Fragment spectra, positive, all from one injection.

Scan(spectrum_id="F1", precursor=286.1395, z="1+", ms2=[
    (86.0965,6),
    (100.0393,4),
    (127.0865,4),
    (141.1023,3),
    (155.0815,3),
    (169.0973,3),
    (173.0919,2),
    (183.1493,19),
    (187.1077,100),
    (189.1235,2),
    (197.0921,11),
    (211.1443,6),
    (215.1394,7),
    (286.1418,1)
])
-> Composition C12H20N3O5+; not identified further. May be an in-source fragment. Estimated probability 0.97. It comes off at 33 s.
Peaks:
  286.1418: precursor
  215.1394: C10H19N2O3+ (C2HNO2 lost)
  211.1443: C11H19N2O2+ (CHNO3 lost)
  197.0921: C9H13N2O3+ (C3H7NO2 lost)
  187.1077: C8H15N2O3+ (C4H5NO2 lost)
  183.1493: C10H19N2O+
  127.0865: C6H11N2O+
  86.0965: C5H12N+

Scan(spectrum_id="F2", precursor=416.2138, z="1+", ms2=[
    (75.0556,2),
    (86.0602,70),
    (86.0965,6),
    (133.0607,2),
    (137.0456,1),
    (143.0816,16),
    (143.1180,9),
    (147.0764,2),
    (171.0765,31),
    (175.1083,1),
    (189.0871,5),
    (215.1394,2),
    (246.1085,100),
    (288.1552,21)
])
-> Ion C17H30N5O7+, likely [M+H]+ of C17H29N5O7; structure open. Class: Carboxylic acids and derivatives. Estimated probability 1.00. It comes off at 37 s.
Peaks:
  288.1552: C12H22N3O5+
  246.1085: C9H16N3O5+
  189.0871: C7H13N2O4+
  171.0765: C7H11N2O3+
  143.1180: C7H15N2O+
  143.0816: C6H11N2O2+
  86.0965: C5H12N+
  86.0602: C4H8NO+

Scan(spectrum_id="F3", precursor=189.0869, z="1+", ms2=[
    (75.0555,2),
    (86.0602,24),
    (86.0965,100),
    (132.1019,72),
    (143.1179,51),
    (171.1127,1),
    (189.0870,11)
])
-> Ion C7H13N2O4+, likely [M+H]+ of C7H12N2O4; structure open. Class: Carboxylic acids and derivatives. Estimated probability 0.99. It comes off at 39 s.
Peaks:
  189.0870: precursor
  86.0965: C5H12N+
  86.0602: C4H8NO+
Chance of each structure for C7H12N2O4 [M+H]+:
  O=C(O)CNC(=O)C1CC(O)CN1 0.23
  glycyl-hydroxyproline, NCC(=O)N1CC(O)CC1C(=O)O 0.03
  something else 0.74

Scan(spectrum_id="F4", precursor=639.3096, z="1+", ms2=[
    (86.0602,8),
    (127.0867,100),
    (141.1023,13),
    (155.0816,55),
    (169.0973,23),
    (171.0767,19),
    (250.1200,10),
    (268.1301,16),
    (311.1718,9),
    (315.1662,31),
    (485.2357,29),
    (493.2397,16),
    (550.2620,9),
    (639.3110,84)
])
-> Ion C27H43N8O10+, likely [M+H]+ of C27H42N8O10; structure open. Estimated probability 0.93. It comes off at 44 s.
Peaks:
  639.3110: precursor
  550.2620: C24H36N7O8+ (C3H7NO2 lost)
  493.2397: C22H33N6O7+
  485.2357: C20H33N6O8+
  250.1200: C14H18O4+•
  171.0767: C7H11N2O3+
  169.0973: C8H13N2O2+
  155.0816: C7H11N2O2+
  141.1023: C7H13N2O+
  127.0867: C6H11N2O+
  86.0602: C4H8NO+
Chance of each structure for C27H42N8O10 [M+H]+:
  CC(NC(=O)CNC(=O)C(C)NC(=O)C1CCCN1C(=O)CNC(=O)C1CC(O)CN1C(=O)C1CCCN1C(=O)CN)C(=O)O (in silico) 0.15
  something else 0.85

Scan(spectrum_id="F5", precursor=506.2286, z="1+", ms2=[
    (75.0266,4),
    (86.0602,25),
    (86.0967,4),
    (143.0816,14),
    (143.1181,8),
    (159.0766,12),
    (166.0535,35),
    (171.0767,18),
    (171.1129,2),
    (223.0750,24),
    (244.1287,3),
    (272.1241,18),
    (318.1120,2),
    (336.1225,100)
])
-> Ion C20H36N5O8S+, likely [M+H]+ of C20H35N5O8S; structure open. Estimated probability 0.99. It comes off at 59 s.
Peaks:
  336.1225: C12H22N3O6S+
  272.1241: C11H18N3O5+
  171.0767: C7H11N2O3+
  166.0535: C5H12NO3S+
  159.0766: C6H11N2O3+
  143.1181: C7H15N2O+
  143.0816: C6H11N2O2+
  86.0967: C5H12N+
  86.0602: C4H8NO+
  75.0266: C3H7S+

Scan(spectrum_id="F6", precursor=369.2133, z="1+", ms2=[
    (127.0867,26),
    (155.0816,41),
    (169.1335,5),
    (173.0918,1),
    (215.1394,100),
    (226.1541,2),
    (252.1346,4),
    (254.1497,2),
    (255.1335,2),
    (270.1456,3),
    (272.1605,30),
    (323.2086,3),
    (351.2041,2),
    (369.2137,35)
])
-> Ion C17H29N4O5+, likely [M+H]+ of C17H28N4O5; structure open. Estimated probability 1.00. It comes off at 63 s.
Peaks:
  369.2137: precursor
  272.1605: C12H22N3O4+ (C5H7NO lost)
  215.1394: C10H19N2O3+
  169.1335: C9H17N2O+
  155.0816: C7H11N2O2+
  127.0867: C6H11N2O+
Chance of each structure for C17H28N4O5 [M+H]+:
  CC(C)C(NC(=O)C1CCCN1C(=O)CNC(=O)C1CCCN1)C(=O)O (in silico) 0.20
  something else 0.80

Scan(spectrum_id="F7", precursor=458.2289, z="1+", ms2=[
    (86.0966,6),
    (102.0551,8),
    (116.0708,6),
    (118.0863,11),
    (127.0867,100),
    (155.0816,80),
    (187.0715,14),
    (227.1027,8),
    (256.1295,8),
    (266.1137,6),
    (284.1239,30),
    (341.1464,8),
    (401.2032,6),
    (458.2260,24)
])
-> Formula only (level 4): C24H31N3O6, [M+H]+. It comes off at 63 s.
Peaks:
  458.2260: precursor
  284.1239: C12H18N3O5+
  266.1137: C12H16N3O4+
  256.1295: C11H18N3O4+
  227.1027: C10H15N2O4+
  187.0715: C7H11N2O4+
  155.0816: C7H11N2O2+
  127.0867: C6H11N2O+
  118.0863: C5H12NO2+
  116.0708: C5H10NO2+
  102.0551: C4H8NO2+
  86.0966: C5H12N+

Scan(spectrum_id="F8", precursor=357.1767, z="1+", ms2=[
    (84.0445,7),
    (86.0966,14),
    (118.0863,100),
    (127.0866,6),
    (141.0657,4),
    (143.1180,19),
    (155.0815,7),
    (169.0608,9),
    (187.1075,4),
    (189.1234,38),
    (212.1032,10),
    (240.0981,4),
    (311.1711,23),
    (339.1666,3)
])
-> Composition C15H25N4O6+; not identified further. Estimated probability 0.94. It comes off at 65 s.
Peaks:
  311.1711: C14H23N4O4+ (CH2O2 lost)
  240.0981: C10H14N3O4+
  212.1032: C9H14N3O3+
  189.1234: C8H17N2O3+
  169.0608: C7H9N2O3+
  155.0815: C7H11N2O2+
  143.1180: C7H15N2O+
  127.0866: C6H11N2O+
  118.0863: C5H12NO2+
  86.0966: C5H12N+
  84.0445: C4H6NO+

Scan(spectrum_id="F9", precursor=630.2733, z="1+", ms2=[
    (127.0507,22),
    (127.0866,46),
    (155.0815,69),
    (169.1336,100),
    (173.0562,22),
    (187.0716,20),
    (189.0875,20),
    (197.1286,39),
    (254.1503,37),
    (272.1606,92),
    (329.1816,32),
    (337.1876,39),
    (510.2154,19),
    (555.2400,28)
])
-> Ion C25H40N7O12+, likely [M+H]+ of C25H39N7O12; structure open. Estimated probability 0.92. It comes off at 67 s.
Peaks:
  555.2400: C23H35N6O10+ (C2H5NO2 lost)
  510.2154: C17H32N7O11+
  337.1876: C16H25N4O4+
  272.1606: C12H22N3O4+
  254.1503: C12H20N3O3+
  197.1286: C10H17N2O2+
  187.0716: C7H11N2O4+
  169.1336: C9H17N2O+
  155.0815: C7H11N2O2+
  127.0866: C6H11N2O+
  127.0507: C5H7N2O2+

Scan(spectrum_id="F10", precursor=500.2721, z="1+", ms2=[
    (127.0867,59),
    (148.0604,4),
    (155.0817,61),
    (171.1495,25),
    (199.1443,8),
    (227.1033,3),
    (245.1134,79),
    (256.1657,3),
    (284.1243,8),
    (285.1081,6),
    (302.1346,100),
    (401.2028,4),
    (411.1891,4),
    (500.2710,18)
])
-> Ion C22H38N5O8+, likely [M+H]+ of C22H37N5O8; structure open. Estimated probability 0.99. It comes off at 69 s.
Peaks:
  500.2710: precursor
  401.2028: C17H29N4O7+ (C5H9NO lost)
  302.1346: C12H20N3O6+
  285.1081: C12H17N2O6+
  284.1243: C12H18N3O5+
  245.1134: C10H17N2O5+
  199.1443: C10H19N2O2+
  171.1495: C9H19N2O+
  155.0817: C7H11N2O2+
  148.0604: C5H10NO4+
  127.0867: C6H11N2O+
Chance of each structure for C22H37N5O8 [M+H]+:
  CC(C)C(N)C(=O)NC(C(=O)NCC(=O)N1CCCC1C(=O)NC(CCC(=O)O)C(=O)O)C(C)C (in silico) 0.17
  something else 0.83

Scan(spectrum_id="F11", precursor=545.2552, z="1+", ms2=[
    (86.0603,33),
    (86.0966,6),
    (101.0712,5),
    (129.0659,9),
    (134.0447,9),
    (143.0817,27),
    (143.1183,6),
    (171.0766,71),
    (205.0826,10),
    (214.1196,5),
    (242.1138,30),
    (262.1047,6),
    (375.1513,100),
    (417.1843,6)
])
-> Ion C22H37N6O10+, likely [M+H]+ of C22H36N6O10; structure open. Class: Carboxylic acids and derivatives. Estimated probability 0.99. It comes off at 71 s.
Peaks:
  375.1513: C14H23N4O8+
  242.1138: C10H16N3O4+
  214.1196: C9H16N3O3+
  171.0766: C7H11N2O3+
  143.1183: C7H15N2O+
  143.0817: C6H11N2O2+
  134.0447: C4H8NO4+
  129.0659: C5H9N2O2+
  101.0712: C4H9N2O+
  86.0966: C5H12N+
  86.0603: C4H8NO+

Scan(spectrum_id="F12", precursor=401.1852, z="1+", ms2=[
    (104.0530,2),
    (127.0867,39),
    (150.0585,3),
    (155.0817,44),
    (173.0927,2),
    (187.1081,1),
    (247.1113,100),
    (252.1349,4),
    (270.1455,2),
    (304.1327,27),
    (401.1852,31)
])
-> Ion C17H29N4O5S+, likely [M+H]+ of C17H28N4O5S; structure open. Class: Polypeptides. Estimated probability 0.97. It comes off at 76 s.
Peaks:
  401.1852: precursor
  304.1327: C12H22N3O4S+ (C5H7NO lost)
  252.1349: C12H18N3O3+
  247.1113: C10H19N2O3S+
  155.0817: C7H11N2O2+
  127.0867: C6H11N2O+
Chance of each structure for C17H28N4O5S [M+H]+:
  CSCCC(NC(=O)C1CCCN1C(=O)CNC(=O)C1CCCN1)C(=O)O (in silico) 0.22
  something else 0.78

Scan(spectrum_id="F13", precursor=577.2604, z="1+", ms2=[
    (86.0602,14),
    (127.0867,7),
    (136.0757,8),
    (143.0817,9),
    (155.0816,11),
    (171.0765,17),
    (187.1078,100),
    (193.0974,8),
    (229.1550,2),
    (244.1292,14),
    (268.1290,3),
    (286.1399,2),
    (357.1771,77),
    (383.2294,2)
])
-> Ion C26H37N6O9+, likely [M+H]+ of C26H36N6O9; structure open. Class: Carboxylic acids and derivatives. Estimated probability 0.97. It comes off at 91 s.
Peaks:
  357.1771: C15H25N4O6+
  244.1292: C10H18N3O4+
  193.0974: C10H13N2O2+
  187.1078: C8H15N2O3+
  171.0765: C7H11N2O3+
  155.0816: C7H11N2O2+
  143.0817: C6H11N2O2+
  136.0757: C8H10NO+
  127.0867: C6H11N2O+
  86.0602: C4H8NO+
Chance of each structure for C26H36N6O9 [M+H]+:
  CC(NC(=O)C1CCCN1C(=O)CNC(=O)C1CC(O)CN1C(=O)C(Cc1ccc(O)cc1)NC(=O)CN)C(=O)O (in silico) 0.16
  something else 0.84

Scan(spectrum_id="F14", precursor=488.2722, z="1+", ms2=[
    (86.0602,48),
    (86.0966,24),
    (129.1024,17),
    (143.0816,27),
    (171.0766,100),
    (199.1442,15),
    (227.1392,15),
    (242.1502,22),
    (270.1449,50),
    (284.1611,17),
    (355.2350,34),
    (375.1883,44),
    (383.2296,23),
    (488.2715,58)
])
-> Ion C21H38N5O8+, likely [M+H]+ of C21H37N5O8; structure open. Class: Polypeptides. Estimated probability 0.98. It comes off at 101 s.
Peaks:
  488.2715: precursor
  383.2296: C18H31N4O5+
  375.1883: C15H27N4O7+
  355.2350: C17H31N4O4+
  284.1611: C13H22N3O4+
  270.1449: C12H20N3O4+
  242.1502: C11H20N3O3+
  227.1392: C11H19N2O3+
  199.1442: C10H19N2O2+
  171.0766: C7H11N2O3+
  143.0816: C6H11N2O2+
  129.1024: C6H13N2O+
  86.0966: C5H12N+
  86.0602: C4H8NO+

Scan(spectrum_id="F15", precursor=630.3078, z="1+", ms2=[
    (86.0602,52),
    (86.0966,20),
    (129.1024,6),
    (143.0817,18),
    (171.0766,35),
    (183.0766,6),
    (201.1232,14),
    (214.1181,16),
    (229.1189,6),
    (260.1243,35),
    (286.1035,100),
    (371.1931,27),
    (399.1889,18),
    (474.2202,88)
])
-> Ion C26H44N7O11+, likely [M+H]+ of C26H43N7O11; structure open. Estimated probability 0.96. It comes off at 106 s.
Peaks:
  474.2202: C19H32N5O9+
  371.1931: C16H27N4O6+
  286.1035: C11H16N3O6+
  260.1243: C10H18N3O5+
  214.1181: C9H16N3O3+
  201.1232: C9H17N2O3+
  183.0766: C8H11N2O3+
  171.0766: C7H11N2O3+
  143.0817: C6H11N2O2+
  129.1024: C6H13N2O+
  86.0966: C5H12N+
  86.0602: C4H8NO+

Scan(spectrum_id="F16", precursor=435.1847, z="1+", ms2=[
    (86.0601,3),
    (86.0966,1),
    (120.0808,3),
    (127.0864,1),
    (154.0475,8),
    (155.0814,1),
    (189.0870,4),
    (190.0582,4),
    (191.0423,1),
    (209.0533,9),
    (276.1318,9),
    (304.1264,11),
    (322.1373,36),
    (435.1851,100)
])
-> Ion C18H28N4NaO7+, likely [M+Na]+ of C18H28N4O7; structure open. Estimated probability 0.97. It comes off at 111 s.
Peaks:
  435.1851: precursor
  322.1373: C13H21N3NaO5+
  304.1264: C13H19N3NaO4+
  276.1318: C12H19N3NaO3+
  209.0533: C7H10N2NaO4+
  190.0582: C7H9N3NaO2+
  189.0870: C7H13N2O4+
  154.0475: C5H9NNaO3+
  120.0808: C8H10N+
  86.0601: C4H8NO+

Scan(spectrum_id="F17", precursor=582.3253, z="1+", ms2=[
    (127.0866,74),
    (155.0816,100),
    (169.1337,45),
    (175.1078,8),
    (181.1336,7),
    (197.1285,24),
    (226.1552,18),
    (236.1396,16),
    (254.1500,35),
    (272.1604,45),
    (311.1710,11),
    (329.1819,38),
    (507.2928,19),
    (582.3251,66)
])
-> Ion C26H44N7O8+, likely [M+H]+ of C26H43N7O8; structure open. Estimated probability 0.90. It comes off at 112 s.
Peaks:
  582.3251: precursor
  507.2928: C24H39N6O6+ (C2H5NO2 lost)
  329.1819: C14H25N4O5+
  272.1604: C12H22N3O4+
  254.1500: C12H20N3O3+
  236.1396: C12H18N3O2+
  226.1552: C11H20N3O2+
  197.1285: C10H17N2O2+
  181.1336: C10H17N2O+
  175.1078: C7H15N2O3+
  169.1337: C9H17N2O+
  155.0816: C7H11N2O2+
  127.0866: C6H11N2O+
Chance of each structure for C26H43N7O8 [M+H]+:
  CC(C)C(NC(=O)C1CCCN1C(=O)CN)C(=O)NCC(=O)N1CCCC1C(=O)NC(C(=O)NCC(=O)O)C(C)C (in silico) 0.18
  something else 0.82

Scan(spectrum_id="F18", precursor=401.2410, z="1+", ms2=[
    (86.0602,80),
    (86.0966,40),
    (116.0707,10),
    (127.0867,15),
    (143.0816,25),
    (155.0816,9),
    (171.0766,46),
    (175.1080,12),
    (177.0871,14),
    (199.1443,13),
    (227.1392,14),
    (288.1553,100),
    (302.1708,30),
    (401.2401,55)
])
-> Ion C18H33N4O6+, likely [M+H]+ of C18H32N4O6; structure open. Estimated probability 0.95. It comes off at 115 s.
Peaks:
  401.2401: precursor
  302.1708: C13H24N3O5+ (C5H9NO lost)
  288.1553: C12H22N3O5+
  227.1392: C11H19N2O3+
  199.1443: C10H19N2O2+
  177.0871: C6H13N2O4+
  175.1080: C7H15N2O3+
  171.0766: C7H11N2O3+
  155.0816: C7H11N2O2+
  143.0816: C6H11N2O2+
  127.0867: C6H11N2O+
  116.0707: C5H10NO2+
  86.0966: C5H12N+
  86.0602: C4H8NO+

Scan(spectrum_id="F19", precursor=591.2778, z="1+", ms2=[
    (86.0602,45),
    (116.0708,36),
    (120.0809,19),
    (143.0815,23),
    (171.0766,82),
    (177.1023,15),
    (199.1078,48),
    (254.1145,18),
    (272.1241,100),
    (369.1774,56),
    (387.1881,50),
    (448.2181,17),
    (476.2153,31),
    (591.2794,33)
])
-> Ion C27H39N6O9+, likely [M+H]+ of C27H38N6O9; structure open. Estimated probability 0.93. It comes off at 124 s.
Peaks:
  591.2794: precursor
  476.2153: C22H30N5O7+
  448.2181: C21H30N5O6+
  387.1881: C16H27N4O7+
  369.1774: C16H25N4O6+
  272.1241: C11H18N3O5+
  254.1145: C11H16N3O4+
  199.1078: C9H15N2O3+
  177.1023: C10H13N2O+
  171.0766: C7H11N2O3+
  143.0815: C6H11N2O2+
  120.0809: C8H10N+
  116.0708: C5H10NO2+
  86.0602: C4H8NO+

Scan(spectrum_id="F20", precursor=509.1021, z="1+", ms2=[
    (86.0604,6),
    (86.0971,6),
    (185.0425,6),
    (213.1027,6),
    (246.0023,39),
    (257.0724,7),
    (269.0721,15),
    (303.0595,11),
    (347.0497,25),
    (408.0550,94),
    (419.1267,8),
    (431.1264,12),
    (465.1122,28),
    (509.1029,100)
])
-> Ion C20H26N2NaO8S2+, likely [M+Na]+ of C20H26N2O8S2; structure open. This ion alone may not settle the call. Estimated probability 0.93. It comes off at 129 s.
Peaks:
  509.1029: precursor
  465.1122: C19H26N2NaO6S2+ (CO2 lost)
  431.1264: C19H24N2NaO6S+ (CH2O2S lost)
  419.1267: C20H23N2O6S+ (H3NaO2S lost)
  408.0550: C16H19NNaO6S2+
  347.0497: C14H16N2NaO3S2+
  257.0724: C12H14N2NaOS+
  246.0023: C10H9NNaOS2+
  86.0971: C5H12N+
  86.0604: C4H8NO+

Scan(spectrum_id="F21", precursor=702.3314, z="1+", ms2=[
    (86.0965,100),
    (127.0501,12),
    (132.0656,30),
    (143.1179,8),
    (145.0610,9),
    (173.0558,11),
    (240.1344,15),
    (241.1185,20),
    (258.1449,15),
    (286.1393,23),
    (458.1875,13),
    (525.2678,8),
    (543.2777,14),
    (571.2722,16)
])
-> Ion C29H48N7O13+, likely [M+H]+ of C29H47N7O13; structure open. Estimated probability 0.97. It comes off at 132 s.
Peaks:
  571.2722: C24H39N6O10+
  286.1393: C12H20N3O5+
  258.1449: C11H20N3O4+
  241.1185: C11H17N2O4+
  240.1344: C11H18N3O3+
  173.0558: C6H9N2O4+
  145.0610: C5H9N2O3+
  143.1179: C7H15N2O+
  132.0656: C5H10NO3+
  127.0501: C5H7N2O2+
  86.0965: C5H12N+

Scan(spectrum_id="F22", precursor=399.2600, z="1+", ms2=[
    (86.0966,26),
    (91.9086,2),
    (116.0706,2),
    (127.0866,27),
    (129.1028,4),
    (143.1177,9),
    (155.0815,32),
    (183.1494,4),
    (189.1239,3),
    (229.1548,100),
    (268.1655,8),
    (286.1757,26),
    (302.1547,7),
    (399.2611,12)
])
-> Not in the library, but it fragments like diprotin A (CCC(C)C(N)C(=O)N1CCCC1C(=O)NC(C(=O)O)C(C)CC) offset by +57.0215 = +C2H3NO. That gives C19H34N4O5 ([M+H]+). The scaffold is a hypothesis. It comes off at 144 s.
Peaks:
  399.2611: precursor
  286.1757: C13H24N3O4+
  268.1655: C13H22N3O3+
  229.1548: C11H21N2O3+
  189.1239: C8H17N2O3+
  183.1494: C10H19N2O+
  155.0815: C7H11N2O2+
  143.1177: C7H15N2O+
  129.1028: C6H13N2O+
  127.0866: C6H11N2O+
  116.0706: C5H10NO2+
  86.0966: C5H12N+

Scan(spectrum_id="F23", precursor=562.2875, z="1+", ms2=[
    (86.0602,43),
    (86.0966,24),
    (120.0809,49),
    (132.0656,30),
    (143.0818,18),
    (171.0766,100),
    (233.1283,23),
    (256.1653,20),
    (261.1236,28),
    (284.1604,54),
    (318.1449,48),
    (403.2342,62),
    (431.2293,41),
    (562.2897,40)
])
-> Ion C27H40N5O8+, likely [M+H]+ of C27H39N5O8; structure open. Estimated probability 0.98. It comes off at 146 s.
Peaks:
  562.2897: precursor
  431.2293: C22H31N4O5+
  318.1449: C16H20N3O4+
  284.1604: C13H22N3O4+
  261.1236: C14H17N2O3+
  256.1653: C12H22N3O3+
  233.1283: C13H17N2O2+
  171.0766: C7H11N2O3+
  143.0818: C6H11N2O2+
  132.0656: C5H10NO3+
  120.0809: C8H10N+
  86.0966: C5H12N+
  86.0602: C4H8NO+

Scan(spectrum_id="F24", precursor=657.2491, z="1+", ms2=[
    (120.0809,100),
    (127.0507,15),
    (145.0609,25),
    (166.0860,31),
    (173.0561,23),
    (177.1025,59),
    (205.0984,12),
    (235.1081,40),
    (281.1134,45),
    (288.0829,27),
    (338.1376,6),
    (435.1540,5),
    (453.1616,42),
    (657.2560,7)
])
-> Ion C30H37N6O11+, likely [M+H]+ of C30H36N6O11; structure open. Class: Polypeptides. Estimated probability 0.97. It comes off at 147 s.
Peaks:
  657.2560: precursor
  453.1616: C19H25N4O9+
  288.0829: C10H14N3O7+
  281.1134: C13H17N2O5+
  235.1081: C12H15N2O3+
  177.1025: C10H13N2O+
  173.0561: C6H9N2O4+
  166.0860: C9H12NO2+
  145.0609: C5H9N2O3+
  127.0507: C5H7N2O2+
  120.0809: C8H10N+
Chance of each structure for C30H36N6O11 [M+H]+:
  NCC(=O)NC(Cc1ccccc1)C(=O)NC(CC(=O)O)C(=O)NCC(=O)NC(CC(=O)O)C(=O)NC(Cc1ccccc1)C(=O)O (in silico) 0.20
  NC(Cc1ccccc1)C(=O)NCC(=O)NC(CC(=O)O)C(=O)NCC(=O)NC(CC(=O)O)C(=O)NC(Cc1ccccc1)C(=O)O (in silico) 0.03
  something else 0.77

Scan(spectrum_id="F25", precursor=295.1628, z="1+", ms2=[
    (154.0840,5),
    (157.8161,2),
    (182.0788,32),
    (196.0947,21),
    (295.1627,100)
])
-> Ion C13H24N2NaO4+, likely [M+Na]+ of C13H24N2O4; structure open. Estimated probability 0.97. It comes off at 152 s.
Peaks:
  295.1627: precursor
  196.0947: C8H15NNaO3+ (C5H9NO lost)
  182.0788: C7H13NNaO3+
  154.0840: C6H13NNaO2+

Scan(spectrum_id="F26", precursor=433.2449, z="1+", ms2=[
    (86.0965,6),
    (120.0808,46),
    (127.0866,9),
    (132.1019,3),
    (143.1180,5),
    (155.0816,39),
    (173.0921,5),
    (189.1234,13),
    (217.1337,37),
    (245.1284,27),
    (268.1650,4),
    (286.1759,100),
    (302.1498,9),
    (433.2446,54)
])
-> Ion C22H33N4O5+, likely [M+H]+ of C22H32N4O5; structure open. Estimated probability 1.00. It comes off at 160 s.
Peaks:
  433.2446: precursor
  302.1498: C16H20N3O3+
  286.1759: C13H24N3O4+
  245.1284: C14H17N2O2+
  217.1337: C13H17N2O+
  189.1234: C8H17N2O3+
  173.0921: C7H13N2O3+
  155.0816: C7H11N2O2+
  143.1180: C7H15N2O+
  127.0866: C6H11N2O+
  120.0808: C8H10N+
  86.0965: C5H12N+
Chance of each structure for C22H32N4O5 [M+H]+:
  CCC(C)C(NC(=O)CNC(=O)C1CCCN1C(=O)C(N)Cc1ccccc1)C(=O)O (in silico) 0.09
  CC(C)CC(NC(=O)CNC(=O)C1CCCN1C(=O)C(N)Cc1ccccc1)C(=O)O (in silico) 0.05
  something else 0.86

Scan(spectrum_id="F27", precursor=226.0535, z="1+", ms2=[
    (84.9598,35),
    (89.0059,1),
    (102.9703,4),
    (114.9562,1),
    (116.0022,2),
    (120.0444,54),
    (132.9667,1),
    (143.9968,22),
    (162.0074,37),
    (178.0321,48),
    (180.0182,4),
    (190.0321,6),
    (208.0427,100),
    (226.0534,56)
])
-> Ion C10H12NO3S+, likely [M+H]+ of C10H11NO3S; structure open. Estimated probability 0.92. It comes off at 164 s.
Peaks:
  226.0534: precursor
  208.0427: C10H10NO2S+ (H2O lost)
  190.0321: C10H8NOS+ (2 H2O lost)
  178.0321: C9H8NOS+ (CH4O2 lost)
  120.0444: C7H6NO+
Chance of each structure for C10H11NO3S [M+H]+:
  OCC1N=C(c2ccccc2O)SC1O (in silico) 0.05
  Oc1ccccc1C1=NC(C(O)O)CS1 (in silico) 0.04
  OCC1(O)CSC(c2ccccc2O)=N1 (in silico) 0.03
  something else 0.88

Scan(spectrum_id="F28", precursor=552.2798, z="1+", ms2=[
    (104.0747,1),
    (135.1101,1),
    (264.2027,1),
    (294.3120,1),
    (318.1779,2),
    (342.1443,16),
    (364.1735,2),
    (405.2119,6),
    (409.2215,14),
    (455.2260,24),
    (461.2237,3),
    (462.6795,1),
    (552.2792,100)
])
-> Ion C27H39N5NaO6+, likely [M+Na]+ of C27H39N5O6; structure open. Class: Polypeptides. Estimated probability 0.98. It comes off at 167 s.
Peaks:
  552.2792: precursor
  461.2237: C20H32N5NaO6+•
  455.2260: C22H32N4NaO5+ (C5H7NO lost)
  409.2215: C21H30N4NaO3+
  342.1443: C18H20N3O4+
  264.2027: C10H26N5O3+
Chance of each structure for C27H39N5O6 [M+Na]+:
  CC(C)CC(NC(=O)CNC(=O)C1CCCN1C(=O)C(N)Cc1ccccc1)C(=O)N1CCCC1C(=O)O (in silico) 0.05
  CCC(C)C(NC(=O)CNC(=O)C1CCCN1C(=O)C(N)Cc1ccccc1)C(=O)N1CCCC1C(=O)O (in silico) 0.05
  something else 0.90

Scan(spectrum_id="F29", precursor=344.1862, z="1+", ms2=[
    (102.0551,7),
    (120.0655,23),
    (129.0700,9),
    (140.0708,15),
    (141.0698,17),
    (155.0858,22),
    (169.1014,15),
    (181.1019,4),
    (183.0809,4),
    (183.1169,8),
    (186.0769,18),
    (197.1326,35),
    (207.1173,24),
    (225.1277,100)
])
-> Best ion formula, uncertain: C20H26NO4+. Estimated probability 0.69. It comes off at 212 s.
Peaks:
  225.1277: C16H17O+
  207.1173: C16H15+
  197.1326: C15H17+
  186.0769: C8H12NO4+
  183.1169: C14H15+
  169.1014: C13H13+
  155.0858: C12H11+
  141.0698: C11H9+
  140.0708: C7H10NO2+
  129.0700: C10H9+
  120.0655: C4H10NO3+
  102.0551: C4H8NO2+

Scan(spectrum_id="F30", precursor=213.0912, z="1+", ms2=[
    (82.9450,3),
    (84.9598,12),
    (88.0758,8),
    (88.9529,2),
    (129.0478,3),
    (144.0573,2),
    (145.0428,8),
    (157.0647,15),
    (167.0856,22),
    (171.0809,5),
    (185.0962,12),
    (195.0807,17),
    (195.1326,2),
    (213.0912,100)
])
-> Composition C14H13O2+; not identified further. Estimated probability 1.00. It comes off at 232 s.
Peaks:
  213.0912: precursor
  195.0807: C14H11O+ (H2O lost)
  185.0962: C13H13O+ (CO lost)
  171.0809: C12H11O+ (C2H2O lost)
  167.0856: C13H11+ (CH2O2 lost)
  157.0647: C11H9O+ (C3H4O lost)
  144.0573: C10H8O+•

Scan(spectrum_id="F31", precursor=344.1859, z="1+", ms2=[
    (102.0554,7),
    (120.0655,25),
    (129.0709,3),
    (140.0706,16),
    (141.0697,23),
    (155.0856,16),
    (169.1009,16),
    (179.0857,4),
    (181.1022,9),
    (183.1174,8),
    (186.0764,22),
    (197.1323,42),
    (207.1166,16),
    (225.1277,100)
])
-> Best ion formula, uncertain: C20H26NO4+. Estimated probability 0.69. It comes off at 267 s.
Peaks:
  225.1277: C16H17O+
  207.1166: C16H15+
  197.1323: C15H17+
  186.0764: C8H12NO4+
  183.1174: C14H15+
  181.1022: C14H13+
  169.1009: C13H13+
  155.0856: C12H11+
  141.0697: C11H9+
  140.0706: C7H10NO2+
  120.0655: C4H10NO3+
  102.0554: C4H8NO2+

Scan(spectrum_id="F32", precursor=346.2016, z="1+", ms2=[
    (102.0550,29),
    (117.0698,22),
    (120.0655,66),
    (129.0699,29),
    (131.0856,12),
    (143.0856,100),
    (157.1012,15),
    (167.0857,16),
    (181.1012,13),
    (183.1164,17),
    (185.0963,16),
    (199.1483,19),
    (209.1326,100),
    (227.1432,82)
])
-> Composition C20H28NO4+; not identified further. Class: Carboxylic acids and derivatives. Estimated probability 1.00. It comes off at 276 s.
Peaks:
  227.1432: C16H19O+
  209.1326: C16H17+
  199.1483: C15H19+
  185.0963: C13H13O+
  183.1164: C14H15+
  181.1012: C14H13+
  167.0857: C13H11+
  157.1012: C12H13+
  143.0856: C11H11+
  131.0856: C10H11+
  129.0699: C10H9+
  120.0655: C4H10NO3+
  117.0698: C9H9+
  102.0550: C4H8NO2+

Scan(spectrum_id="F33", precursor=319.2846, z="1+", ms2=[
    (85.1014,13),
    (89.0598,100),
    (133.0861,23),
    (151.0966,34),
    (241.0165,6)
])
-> Composition C18H39O4+; not identified further. Class: Organooxygen compounds. Estimated probability 1.00. It comes off at 330 s.
Peaks:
  151.0966: C6H15O4+
  85.1014: C6H13+

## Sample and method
Sample origin: Pseudomonas sp. 1606 and Bacillus
Acquired on: Q Exactive
Preparation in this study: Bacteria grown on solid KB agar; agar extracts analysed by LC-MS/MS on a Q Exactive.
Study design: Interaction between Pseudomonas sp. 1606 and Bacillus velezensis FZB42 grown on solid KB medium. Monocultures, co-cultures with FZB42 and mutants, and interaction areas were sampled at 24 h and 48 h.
Time: 48 h
Study: Pseud Bac interaction
